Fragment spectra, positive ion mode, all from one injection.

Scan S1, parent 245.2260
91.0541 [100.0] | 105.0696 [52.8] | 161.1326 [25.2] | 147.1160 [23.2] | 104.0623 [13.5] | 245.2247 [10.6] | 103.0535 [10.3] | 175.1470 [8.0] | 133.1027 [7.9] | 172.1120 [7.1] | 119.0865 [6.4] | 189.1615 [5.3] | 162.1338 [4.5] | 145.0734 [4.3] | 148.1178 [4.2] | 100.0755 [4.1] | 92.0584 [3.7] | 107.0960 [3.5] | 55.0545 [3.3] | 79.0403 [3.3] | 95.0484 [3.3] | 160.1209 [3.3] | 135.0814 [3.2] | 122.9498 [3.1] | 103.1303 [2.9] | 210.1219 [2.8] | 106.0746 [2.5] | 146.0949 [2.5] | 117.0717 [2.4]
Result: Ion formula C18H29+; adduct and structure open. May be an in-source fragment. (p = 0.96). tR 37.0 min.
Fragment ions: 91.0541 = C7H7+ (loss of C11H22); 103.0535 = C8H7+ (loss of C10H22); 104.0623 = C8H8+•; 105.0696 = C8H9+ (loss of C10H20); 119.0865 = C9H11+ (loss of C9H18); 147.1160 = C11H15+ (loss of C7H14); 161.1326 = C12H17+ (loss of C6H12); 245.2247 = C18H29+ precursor

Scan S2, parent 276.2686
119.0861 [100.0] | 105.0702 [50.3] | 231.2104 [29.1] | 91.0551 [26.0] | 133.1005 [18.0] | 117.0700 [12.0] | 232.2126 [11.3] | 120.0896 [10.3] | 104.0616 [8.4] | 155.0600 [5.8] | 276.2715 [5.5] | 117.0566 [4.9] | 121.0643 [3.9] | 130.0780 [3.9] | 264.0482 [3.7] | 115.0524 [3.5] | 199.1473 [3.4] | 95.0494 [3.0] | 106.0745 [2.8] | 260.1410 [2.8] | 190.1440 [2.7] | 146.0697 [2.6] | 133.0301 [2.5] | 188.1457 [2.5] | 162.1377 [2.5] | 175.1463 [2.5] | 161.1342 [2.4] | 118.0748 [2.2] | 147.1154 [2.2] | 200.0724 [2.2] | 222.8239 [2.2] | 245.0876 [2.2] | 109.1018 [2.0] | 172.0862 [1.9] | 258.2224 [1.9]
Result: Ion formula C19H34N+; adduct and structure open. (p = 1.00). tR 37.0 min.
Fragment ions: 91.0551 = C7H7+ (loss of C12H27N); 105.0702 = C8H9+ (loss of C11H25N); 117.0700 = C9H9+ (loss of C10H25N); 119.0861 = C9H11+ (loss of C10H23N); 133.1005 = C10H13+ (loss of C9H21N); 231.2104 = C17H27+ (loss of C2H7N); 276.2715 = C19H34N+ precursor

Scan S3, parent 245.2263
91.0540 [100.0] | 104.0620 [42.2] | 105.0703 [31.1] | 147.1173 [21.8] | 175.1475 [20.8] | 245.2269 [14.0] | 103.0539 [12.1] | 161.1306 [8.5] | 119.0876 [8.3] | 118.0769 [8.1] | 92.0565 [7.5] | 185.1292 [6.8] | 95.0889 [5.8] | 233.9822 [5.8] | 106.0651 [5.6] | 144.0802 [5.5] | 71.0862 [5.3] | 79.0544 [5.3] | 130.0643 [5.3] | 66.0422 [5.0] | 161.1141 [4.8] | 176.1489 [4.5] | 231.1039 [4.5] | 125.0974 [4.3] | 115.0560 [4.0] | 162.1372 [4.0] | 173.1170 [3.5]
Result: Ion formula C18H29+; adduct and structure open. (p = 0.98). tR 37.0 min.
Fragment ions: 71.0862 = C5H11+ (loss of C13H18); 79.0544 = C6H7+ (loss of C12H22); 91.0540 = C7H7+ (loss of C11H22); 103.0539 = C8H7+ (loss of C10H22); 104.0620 = C8H8+•; 105.0703 = C8H9+ (loss of C10H20); 147.1173 = C11H15+ (loss of C7H14); 175.1475 = C13H19+ (loss of C5H10); 245.2269 = C18H29+ precursor

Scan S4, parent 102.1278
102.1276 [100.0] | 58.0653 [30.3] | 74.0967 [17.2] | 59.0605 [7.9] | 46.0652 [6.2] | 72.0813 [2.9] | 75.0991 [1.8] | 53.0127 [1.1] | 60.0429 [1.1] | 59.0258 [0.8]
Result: Ion C6H16N+, likely [M+H]+ of C6H15N; structure open. Likely class: Organonitrogen compounds. (p = 0.90). tR 37.0 min.
Fragment ions: 46.0652 = C2H8N+ (loss of C4H8); 58.0653 = C3H8N+ (loss of C3H8); 72.0813 = C4H10N+ (loss of C2H6); 74.0967 = C4H12N+ (loss of C2H4); 102.1276 = C6H16N+ precursor
Chance of each structure for C6H15N [M+H]+: Triethylamine, CCN(CC)CC 55%; none of these 45%

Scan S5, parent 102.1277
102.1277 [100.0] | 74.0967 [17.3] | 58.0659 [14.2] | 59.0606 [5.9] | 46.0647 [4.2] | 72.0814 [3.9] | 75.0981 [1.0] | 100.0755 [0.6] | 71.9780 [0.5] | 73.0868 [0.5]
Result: Ion C6H16N+, likely [M+H]+ of C6H15N; structure open. Likely class: Organonitrogen compounds. (p = 0.90). tR 37.0 min.
Fragment ions: 46.0647 = C2H8N+ (loss of C4H8); 58.0659 = C3H8N+ (loss of C3H8); 72.0814 = C4H10N+ (loss of C2H6); 74.0967 = C4H12N+ (loss of C2H4); 102.1277 = C6H16N+ precursor
Chance of each structure for C6H15N [M+H]+: Triethylamine, CCN(CC)CC 55%; none of these 45%

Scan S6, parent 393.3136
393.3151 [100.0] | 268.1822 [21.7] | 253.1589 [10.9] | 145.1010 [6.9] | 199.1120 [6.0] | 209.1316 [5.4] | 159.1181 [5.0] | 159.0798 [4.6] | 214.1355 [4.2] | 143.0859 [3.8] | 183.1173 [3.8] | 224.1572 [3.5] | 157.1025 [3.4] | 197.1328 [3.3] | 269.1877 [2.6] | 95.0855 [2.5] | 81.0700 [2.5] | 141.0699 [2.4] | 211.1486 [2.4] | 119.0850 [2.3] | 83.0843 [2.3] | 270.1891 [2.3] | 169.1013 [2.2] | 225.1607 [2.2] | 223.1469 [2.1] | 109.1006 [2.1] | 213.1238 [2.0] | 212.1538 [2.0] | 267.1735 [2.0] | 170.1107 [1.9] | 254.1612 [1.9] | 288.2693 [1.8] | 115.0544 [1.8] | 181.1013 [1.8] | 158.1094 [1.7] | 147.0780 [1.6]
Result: Ion formula probably C28H41O+. Likely class: Steroids and steroid derivatives. (p = 0.85). tR 37.1 min.
Fragment ions: 81.0700 = C6H9+; 95.0855 = C7H11+; 109.1006 = C8H13+; 115.0544 = C9H7+; 119.0850 = C9H11+; 141.0699 = C11H9+; 143.0859 = C11H11+; 145.1010 = C11H13+; 159.0798 = C11H11O+; 169.1013 = C13H13+; 181.1013 = C14H13+; 183.1173 = C14H15+; 197.1328 = C15H17+ (loss of C13H24O); 199.1120 = C14H15O+ (loss of C14H26); 209.1316 = C16H17+ (loss of C12H24O); 211.1486 = C16H19+ (loss of C12H22O); 214.1355 = C15H18O+•; 253.1589 = C18H21O+ (loss of C10H20); 267.1735 = C19H23O+ (loss of C9H18); 268.1822 = C19H24O+•; 393.3151 = C28H41O+ precursor

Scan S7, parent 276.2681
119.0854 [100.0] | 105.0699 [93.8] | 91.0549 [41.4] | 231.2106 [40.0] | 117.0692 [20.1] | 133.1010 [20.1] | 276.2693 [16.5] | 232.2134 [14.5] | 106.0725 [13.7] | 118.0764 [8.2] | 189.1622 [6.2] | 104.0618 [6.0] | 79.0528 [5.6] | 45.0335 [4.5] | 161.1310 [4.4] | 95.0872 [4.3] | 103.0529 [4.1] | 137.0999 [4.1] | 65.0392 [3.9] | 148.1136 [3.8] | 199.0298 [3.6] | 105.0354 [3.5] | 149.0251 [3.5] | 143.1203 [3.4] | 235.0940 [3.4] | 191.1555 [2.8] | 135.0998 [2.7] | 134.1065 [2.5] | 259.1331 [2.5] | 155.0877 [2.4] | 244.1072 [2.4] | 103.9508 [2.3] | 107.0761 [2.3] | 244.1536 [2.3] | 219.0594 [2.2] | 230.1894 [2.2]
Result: Ion formula C19H34N+; adduct and structure open. (p = 1.00). tR 37.0 min.
Fragment ions: 91.0549 = C7H7+ (loss of C12H27N); 105.0699 = C8H9+ (loss of C11H25N); 117.0692 = C9H9+ (loss of C10H25N); 119.0854 = C9H11+ (loss of C10H23N); 133.1010 = C10H13+ (loss of C9H21N); 231.2106 = C17H27+ (loss of C2H7N); 276.2693 = C19H34N+ precursor

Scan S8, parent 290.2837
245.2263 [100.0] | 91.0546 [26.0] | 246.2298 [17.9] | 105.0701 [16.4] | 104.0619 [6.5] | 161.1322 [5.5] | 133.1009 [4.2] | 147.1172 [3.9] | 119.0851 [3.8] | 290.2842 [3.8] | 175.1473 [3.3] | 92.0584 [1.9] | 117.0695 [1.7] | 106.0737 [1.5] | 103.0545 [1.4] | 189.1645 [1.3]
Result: Ion formula C20H36N+; adduct and structure open. (p = 1.00). tR 37.0 min.
Fragment ions: 91.0546 = C7H7+ (loss of C13H29N); 105.0701 = C8H9+ (loss of C12H27N); 133.1009 = C10H13+ (loss of C10H23N); 161.1322 = C12H17+ (loss of C8H19N); 245.2263 = C18H29+ (loss of C2H7N); 290.2842 = C20H36N+ precursor

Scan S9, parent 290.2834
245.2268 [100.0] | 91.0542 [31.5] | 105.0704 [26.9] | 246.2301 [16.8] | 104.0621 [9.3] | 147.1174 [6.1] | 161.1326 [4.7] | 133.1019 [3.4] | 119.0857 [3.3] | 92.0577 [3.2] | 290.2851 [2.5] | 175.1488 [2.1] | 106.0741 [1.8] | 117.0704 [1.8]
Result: Ion formula C20H36N+; adduct and structure open. (p = 1.00). tR 37.1 min.
Fragment ions: 91.0542 = C7H7+ (loss of C13H29N); 105.0704 = C8H9+ (loss of C12H27N); 147.1174 = C11H15+ (loss of C9H21N); 161.1326 = C12H17+ (loss of C8H19N); 245.2268 = C18H29+ (loss of C2H7N); 290.2851 = C20H36N+ precursor

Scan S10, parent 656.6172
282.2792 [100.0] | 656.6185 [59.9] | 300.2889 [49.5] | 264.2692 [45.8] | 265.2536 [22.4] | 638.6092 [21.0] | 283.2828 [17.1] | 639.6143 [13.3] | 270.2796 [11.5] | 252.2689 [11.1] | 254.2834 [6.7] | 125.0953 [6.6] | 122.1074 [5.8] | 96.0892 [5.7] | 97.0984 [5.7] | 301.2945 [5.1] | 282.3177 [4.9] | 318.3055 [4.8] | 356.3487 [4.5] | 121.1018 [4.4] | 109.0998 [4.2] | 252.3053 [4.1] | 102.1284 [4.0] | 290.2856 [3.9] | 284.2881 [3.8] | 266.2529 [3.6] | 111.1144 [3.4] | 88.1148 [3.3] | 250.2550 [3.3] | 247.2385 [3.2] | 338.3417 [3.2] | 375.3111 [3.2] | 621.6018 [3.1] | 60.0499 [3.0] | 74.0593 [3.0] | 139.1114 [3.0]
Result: Ion C40H82NO5+, likely [M+H]+ of C40H81NO5; structure open. Likely class: Sphingolipids. (p = 0.97). tR 37.1 min.
Fragment ions: 102.1284 = C6H16N+; 121.1018 = C9H13+; 125.0953 = C8H13O+; 252.2689 = C17H34N+; 254.2834 = C17H36N+; 264.2692 = C18H34N+; 265.2536 = C18H33O+; 270.2796 = C17H36NO+; 282.2792 = C18H36NO+; 300.2889 = C18H38NO2+; 638.6092 = C40H80NO4+ (loss of H2O); 656.6185 = C40H82NO5+ precursor

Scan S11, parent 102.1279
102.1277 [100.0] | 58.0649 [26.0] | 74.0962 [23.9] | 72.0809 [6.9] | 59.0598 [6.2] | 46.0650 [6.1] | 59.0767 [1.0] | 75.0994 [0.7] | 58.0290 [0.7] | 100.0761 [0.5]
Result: Ion C6H16N+, likely [M+H]+ of C6H15N; structure open. Likely class: Organonitrogen compounds. (p = 0.90). tR 37.0 min.
Fragment ions: 46.0650 = C2H8N+ (loss of C4H8); 58.0649 = C3H8N+ (loss of C3H8); 72.0809 = C4H10N+ (loss of C2H6); 74.0962 = C4H12N+ (loss of C2H4); 102.1277 = C6H16N+ precursor
Chance of each structure for C6H15N [M+H]+: Triethylamine, CCN(CC)CC 55%; none of these 45%

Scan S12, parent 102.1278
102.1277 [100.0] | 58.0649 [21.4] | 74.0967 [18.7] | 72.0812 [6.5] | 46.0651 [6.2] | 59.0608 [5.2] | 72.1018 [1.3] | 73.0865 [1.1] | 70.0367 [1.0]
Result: Ion C6H16N+, likely [M+H]+ of C6H15N; structure open. Likely class: Organonitrogen compounds. (p = 0.90). tR 37.0 min.
Fragment ions: 46.0651 = C2H8N+ (loss of C4H8); 58.0649 = C3H8N+ (loss of C3H8); 72.0812 = C4H10N+ (loss of C2H6); 74.0967 = C4H12N+ (loss of C2H4); 102.1277 = C6H16N+ precursor
Chance of each structure for C6H15N [M+H]+: Triethylamine, CCN(CC)CC 55%; none of these 45%

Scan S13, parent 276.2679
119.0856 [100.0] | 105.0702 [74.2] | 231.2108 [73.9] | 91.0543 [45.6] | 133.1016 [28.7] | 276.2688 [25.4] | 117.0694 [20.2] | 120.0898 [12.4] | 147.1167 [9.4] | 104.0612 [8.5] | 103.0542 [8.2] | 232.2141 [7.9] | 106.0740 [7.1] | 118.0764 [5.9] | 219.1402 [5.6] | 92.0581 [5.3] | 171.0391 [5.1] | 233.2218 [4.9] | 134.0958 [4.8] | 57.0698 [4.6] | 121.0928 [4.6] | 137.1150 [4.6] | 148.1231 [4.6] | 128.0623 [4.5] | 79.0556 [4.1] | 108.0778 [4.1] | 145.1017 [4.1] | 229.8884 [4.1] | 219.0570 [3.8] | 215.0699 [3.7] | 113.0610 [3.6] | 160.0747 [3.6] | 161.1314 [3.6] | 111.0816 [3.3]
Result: Ion formula C19H34N+; adduct and structure open. (p = 1.00). tR 37.0 min.
Fragment ions: 57.0698 = C4H9+; 91.0543 = C7H7+ (loss of C12H27N); 103.0542 = C8H7+ (loss of C11H27N); 105.0702 = C8H9+ (loss of C11H25N); 117.0694 = C9H9+ (loss of C10H25N); 119.0856 = C9H11+ (loss of C10H23N); 133.1016 = C10H13+ (loss of C9H21N); 134.0958 = C9H12N+ (loss of C10H22); 145.1017 = C11H13+ (loss of C8H21N); 147.1167 = C11H15+ (loss of C8H19N); 231.2108 = C17H27+ (loss of C2H7N); 276.2688 = C19H34N+ precursor

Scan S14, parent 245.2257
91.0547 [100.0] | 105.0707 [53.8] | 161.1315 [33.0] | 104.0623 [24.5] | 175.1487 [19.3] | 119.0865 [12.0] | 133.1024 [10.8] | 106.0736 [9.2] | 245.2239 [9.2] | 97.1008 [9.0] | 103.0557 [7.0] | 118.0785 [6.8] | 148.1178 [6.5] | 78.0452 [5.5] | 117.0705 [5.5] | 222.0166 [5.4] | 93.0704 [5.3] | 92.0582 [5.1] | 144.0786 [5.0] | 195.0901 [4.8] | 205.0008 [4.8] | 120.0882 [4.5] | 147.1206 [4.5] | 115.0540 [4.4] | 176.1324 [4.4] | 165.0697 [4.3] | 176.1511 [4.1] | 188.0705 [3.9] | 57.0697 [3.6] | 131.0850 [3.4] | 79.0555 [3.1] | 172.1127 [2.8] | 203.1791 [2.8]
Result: Ion formula C18H29+; adduct and structure open. (p = 0.98). tR 37.0 min.
Fragment ions: 91.0547 = C7H7+ (loss of C11H22); 93.0704 = C7H9+ (loss of C11H20); 97.1008 = C7H13+ (loss of C11H16); 104.0623 = C8H8+•; 105.0707 = C8H9+ (loss of C10H20); 117.0705 = C9H9+ (loss of C9H20); 119.0865 = C9H11+ (loss of C9H18); 175.1487 = C13H19+ (loss of C5H10); 245.2239 = C18H29+ precursor

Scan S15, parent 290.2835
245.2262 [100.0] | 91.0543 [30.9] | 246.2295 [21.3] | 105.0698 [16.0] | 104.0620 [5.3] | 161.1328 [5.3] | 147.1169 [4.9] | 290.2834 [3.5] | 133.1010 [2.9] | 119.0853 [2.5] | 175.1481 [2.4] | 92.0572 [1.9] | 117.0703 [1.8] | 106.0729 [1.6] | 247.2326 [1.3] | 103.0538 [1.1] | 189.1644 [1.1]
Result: Ion formula C20H36N+; adduct and structure open. (p = 1.00). tR 37.0 min.
Fragment ions: 91.0543 = C7H7+ (loss of C13H29N); 105.0698 = C8H9+ (loss of C12H27N); 147.1169 = C11H15+ (loss of C9H21N); 161.1328 = C12H17+ (loss of C8H19N); 245.2262 = C18H29+ (loss of C2H7N); 290.2834 = C20H36N+ precursor

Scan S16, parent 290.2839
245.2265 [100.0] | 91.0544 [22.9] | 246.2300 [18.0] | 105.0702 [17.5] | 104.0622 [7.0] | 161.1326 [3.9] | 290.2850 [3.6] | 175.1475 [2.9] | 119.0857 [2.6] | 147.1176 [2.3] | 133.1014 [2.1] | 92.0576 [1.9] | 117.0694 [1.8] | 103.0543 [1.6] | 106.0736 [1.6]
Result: Ion formula C20H36N+; adduct and structure open. (p = 1.00). tR 37.0 min.
Fragment ions: 91.0544 = C7H7+ (loss of C13H29N); 105.0702 = C8H9+ (loss of C12H27N); 245.2265 = C18H29+ (loss of C2H7N); 290.2850 = C20H36N+ precursor

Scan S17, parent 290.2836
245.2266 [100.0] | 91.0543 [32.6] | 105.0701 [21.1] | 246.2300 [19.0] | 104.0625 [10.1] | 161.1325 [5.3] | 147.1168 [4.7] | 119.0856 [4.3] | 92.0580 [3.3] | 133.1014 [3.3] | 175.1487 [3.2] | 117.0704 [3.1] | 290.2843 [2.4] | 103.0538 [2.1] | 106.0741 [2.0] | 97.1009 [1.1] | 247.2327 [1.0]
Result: Ion formula C20H36N+; adduct and structure open. (p = 1.00). tR 37.0 min.
Fragment ions: 91.0543 = C7H7+ (loss of C13H29N); 104.0625 = C8H8+•; 105.0701 = C8H9+ (loss of C12H27N); 119.0856 = C9H11+ (loss of C11H25N); 147.1168 = C11H15+ (loss of C9H21N); 161.1325 = C12H17+ (loss of C8H19N); 245.2266 = C18H29+ (loss of C2H7N); 290.2843 = C20H36N+ precursor

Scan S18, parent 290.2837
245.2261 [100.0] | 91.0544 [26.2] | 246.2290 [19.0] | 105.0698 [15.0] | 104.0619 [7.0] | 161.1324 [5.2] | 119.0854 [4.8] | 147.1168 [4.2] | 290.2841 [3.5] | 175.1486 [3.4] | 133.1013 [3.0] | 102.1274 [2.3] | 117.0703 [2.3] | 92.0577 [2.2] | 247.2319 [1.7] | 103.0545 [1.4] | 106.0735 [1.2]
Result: Ion formula C20H36N+; adduct and structure open. (p = 1.00). tR 37.0 min.
Fragment ions: 91.0544 = C7H7+ (loss of C13H29N); 105.0698 = C8H9+ (loss of C12H27N); 119.0854 = C9H11+ (loss of C11H25N); 147.1168 = C11H15+ (loss of C9H21N); 161.1324 = C12H17+ (loss of C8H19N); 245.2261 = C18H29+ (loss of C2H7N); 290.2841 = C20H36N+ precursor

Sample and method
Species: Stereospermum acuminatissimum
Study design: Dereplication of iridoid-type compounds in an extract of Stereospermum acuminatissimum using GNPS molecular networking.
Study: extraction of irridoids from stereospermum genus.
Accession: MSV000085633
